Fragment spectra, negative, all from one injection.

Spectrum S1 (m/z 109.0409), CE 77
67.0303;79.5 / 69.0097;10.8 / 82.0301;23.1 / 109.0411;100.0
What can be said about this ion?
C5H5N2O-; most likely C5H6N2O as [M-H]-. No structure assigned. Estimated probability 0.99. It comes off at 18.6 min.
Chance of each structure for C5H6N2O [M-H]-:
- 1-Acetylimidazole, CC(=O)n1ccnc1 (0.30)
- N-(1-cyanoethenyl)acetamide, C=C(C#N)NC(C)=O (0.06)
- none of these (0.64)
Peak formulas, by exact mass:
- 109.0411: C5H5N2O- precursor
- 82.0301: C4H4NO- (loss of HCN)
- 69.0097: C2HN2O- (loss of C3H4)
- 67.0303: C3H3N2- (loss of C2H2O)

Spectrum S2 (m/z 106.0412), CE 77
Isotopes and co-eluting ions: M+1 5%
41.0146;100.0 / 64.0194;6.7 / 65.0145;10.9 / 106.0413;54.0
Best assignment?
C5H4N3-; most likely C5H5N3 as [M-H]-. No structure assigned. Estimated probability 0.90. It comes off at 18.6 min.
Chance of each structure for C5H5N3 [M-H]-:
- 5-ethynyl-1H-imidazol-2-amine, C#Cc1cnc(N)[nH]1 (0.10)
- CC(CC#N)=NC#N (in silico) (0.04)
- none of these (0.86)
Peak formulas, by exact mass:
- 106.0413: C5H4N3- precursor
- 65.0145: C3HN2- (loss of C2H3N)
- 64.0194: C4H2N- (loss of CH2N2)

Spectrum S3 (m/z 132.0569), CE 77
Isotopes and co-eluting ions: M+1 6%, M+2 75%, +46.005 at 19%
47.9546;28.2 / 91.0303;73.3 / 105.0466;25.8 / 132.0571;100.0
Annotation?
C7H6N3-; most likely C7H7N3 as [M-H]-. No structure assigned. Estimated probability 0.90. It comes off at 18.7 min.
Chance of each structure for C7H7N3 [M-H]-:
- 3-(5-methyl-1H-imidazol-4-yl)prop-2-enenitrile, Cc1[nH]cnc1C=CC#N (0.14)
- 4-(1H-imidazol-5-yl)but-3-enenitrile, N#CCC=Cc1cnc[nH]1 (0.06)
- 4-(1H-pyrazol-5-yl)but-3-enenitrile, N#CCC=Cc1ccn[nH]1 (0.03)
- none of these (0.77)
Peak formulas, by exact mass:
- 132.0571: C7H6N3- precursor
- 105.0466: C6H5N2- (loss of HCN)
- 91.0303: C5H3N2- (loss of C2H3N)

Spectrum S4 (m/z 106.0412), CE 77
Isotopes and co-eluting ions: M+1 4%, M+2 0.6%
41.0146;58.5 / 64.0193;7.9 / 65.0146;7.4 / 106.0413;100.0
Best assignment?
C5H4N3-; most likely C5H5N3 as [M-H]-. No structure assigned. Estimated probability 0.90. It comes off at 18.7 min.
Chance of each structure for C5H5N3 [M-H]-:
- 5-ethynyl-1H-imidazol-2-amine, C#Cc1cnc(N)[nH]1 (0.10)
- CC(CC#N)=NC#N (in silico) (0.04)
- none of these (0.86)
Peak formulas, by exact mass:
- 106.0413: C5H4N3- precursor
- 65.0146: C3HN2- (loss of C2H3N)
- 64.0193: C4H2N- (loss of CH2N2)

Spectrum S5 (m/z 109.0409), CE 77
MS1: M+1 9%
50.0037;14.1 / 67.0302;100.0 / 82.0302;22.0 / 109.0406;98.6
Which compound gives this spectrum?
C5H5N2O-; most likely C5H6N2O as [M-H]-. No structure assigned. Estimated probability 0.99. It comes off at 18.7 min.
Chance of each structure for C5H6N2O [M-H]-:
- N-[(Z)-2-cyanoethenyl]acetamide, CC(=O)NC=CC#N (0.31)
- N-(1-cyanoethenyl)acetamide, C=C(C#N)NC(C)=O (0.12)
- 1-Acetylimidazole, CC(=O)n1ccnc1 (0.04)
- none of these (0.53)
Peak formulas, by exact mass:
- 109.0406: C5H5N2O- precursor
- 82.0302: C4H4NO- (loss of HCN)
- 67.0302: C3H3N2- (loss of C2H2O)
- 50.0037: C3N- (loss of C2H5NO)

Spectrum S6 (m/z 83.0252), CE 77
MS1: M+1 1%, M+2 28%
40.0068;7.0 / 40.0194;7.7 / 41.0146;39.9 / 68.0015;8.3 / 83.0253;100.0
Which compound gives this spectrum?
C3H3N2O-; most likely C3H4N2O as [M-H]-. No structure assigned. Estimated probability 0.98. It comes off at 18.7 min.
Chance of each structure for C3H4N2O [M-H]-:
- N-cyanoacetamide, CC(=O)NC#N (0.43)
- none of these (0.57)
Peak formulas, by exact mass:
- 83.0253: C3H3N2O- precursor
- 68.0015: C2N2O-•
- 40.0194: C2H2N- (loss of HNCO)

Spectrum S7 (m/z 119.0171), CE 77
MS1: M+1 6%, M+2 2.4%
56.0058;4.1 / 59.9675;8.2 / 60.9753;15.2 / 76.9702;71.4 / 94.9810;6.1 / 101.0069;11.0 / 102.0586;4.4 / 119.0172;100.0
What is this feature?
Tentative composition C4H7O2S-. Estimated probability 0.51. It comes off at 18.7 min.
Peak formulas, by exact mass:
- 119.0172: C4H7O2S- precursor
- 101.0069: C4H5OS- (loss of H2O)
- 76.9702: CHO2S- (loss of C3H6)
- 60.9753: CHOS- (loss of C3H6O)

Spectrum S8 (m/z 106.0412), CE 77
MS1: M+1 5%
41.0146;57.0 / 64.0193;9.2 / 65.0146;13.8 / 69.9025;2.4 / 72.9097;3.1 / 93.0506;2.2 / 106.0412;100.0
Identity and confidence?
C5H4N3-; most likely C5H5N3 as [M-H]-. No structure assigned. Estimated probability 0.90. It comes off at 18.7 min.
Chance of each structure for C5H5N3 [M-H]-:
- 5-ethynyl-1H-imidazol-2-amine, C#Cc1cnc(N)[nH]1 (0.10)
- CC(CC#N)=NC#N (in silico) (0.04)
- none of these (0.86)
Peak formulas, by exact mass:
- 106.0412: C5H4N3- precursor
- 65.0146: C3HN2- (loss of C2H3N)
- 64.0193: C4H2N- (loss of CH2N2)

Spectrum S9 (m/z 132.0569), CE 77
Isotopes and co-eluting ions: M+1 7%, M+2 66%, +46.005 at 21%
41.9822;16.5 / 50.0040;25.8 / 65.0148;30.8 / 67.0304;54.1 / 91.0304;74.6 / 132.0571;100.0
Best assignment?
C7H6N3-; most likely C7H7N3 as [M-H]-. No structure assigned. Estimated probability 0.96. It comes off at 18.7 min.
Peak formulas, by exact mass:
- 132.0571: C7H6N3- precursor
- 91.0304: C5H3N2- (loss of C2H3N)
- 67.0304: C3H3N2- (loss of C4H3N)
- 65.0148: C3HN2- (loss of C4H5N)
- 50.0040: C3N- (loss of C4H6N2)

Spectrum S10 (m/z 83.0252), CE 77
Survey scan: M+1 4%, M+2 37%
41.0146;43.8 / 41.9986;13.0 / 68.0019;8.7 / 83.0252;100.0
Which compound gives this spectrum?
C3H3N2O-; most likely C3H4N2O as [M-H]-. No structure assigned. Estimated probability 0.99. It comes off at 18.8 min.
Chance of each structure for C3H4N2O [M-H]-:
- N-cyanoacetamide, CC(=O)NC#N (0.37)
- none of these (0.63)
Peak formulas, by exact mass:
- 83.0252: C3H3N2O- precursor
- 68.0019: C2N2O-•
- 41.9986: CNO- (loss of C2H3N)

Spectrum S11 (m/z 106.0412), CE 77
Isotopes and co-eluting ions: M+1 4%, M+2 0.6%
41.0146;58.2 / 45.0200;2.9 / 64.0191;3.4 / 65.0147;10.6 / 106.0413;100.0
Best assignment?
C5H4N3-; most likely C5H5N3 as [M-H]-. No structure assigned. Estimated probability 0.90. It comes off at 18.8 min.
Chance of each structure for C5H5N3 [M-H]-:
- 5-ethynyl-1H-imidazol-2-amine, C#Cc1cnc(N)[nH]1 (0.10)
- CC(CC#N)=NC#N (in silico) (0.04)
- none of these (0.86)
Peak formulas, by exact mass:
- 106.0413: C5H4N3- precursor
- 65.0147: C3HN2- (loss of C2H3N)
- 64.0191: C4H2N- (loss of CH2N2)

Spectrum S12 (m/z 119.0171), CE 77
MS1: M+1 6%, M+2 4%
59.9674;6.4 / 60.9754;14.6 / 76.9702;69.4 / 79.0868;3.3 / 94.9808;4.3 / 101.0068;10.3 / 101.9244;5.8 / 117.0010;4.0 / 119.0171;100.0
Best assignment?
Tentative composition C4H7O2S-. Estimated probability 0.51. It comes off at 18.8 min.
Peak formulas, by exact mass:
- 119.0171: C4H7O2S- precursor
- 101.0068: C4H5OS- (loss of H2O)
- 76.9702: CHO2S- (loss of C3H6)
- 60.9754: CHOS- (loss of C3H6O)

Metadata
Species: Escherichia coli
Instrument: Thermo Orbitrap Exploris 240
Material: bacterial cell pellet
Strain: clinical isolate
Dose: 4x MIC
Time: 0 h
Study: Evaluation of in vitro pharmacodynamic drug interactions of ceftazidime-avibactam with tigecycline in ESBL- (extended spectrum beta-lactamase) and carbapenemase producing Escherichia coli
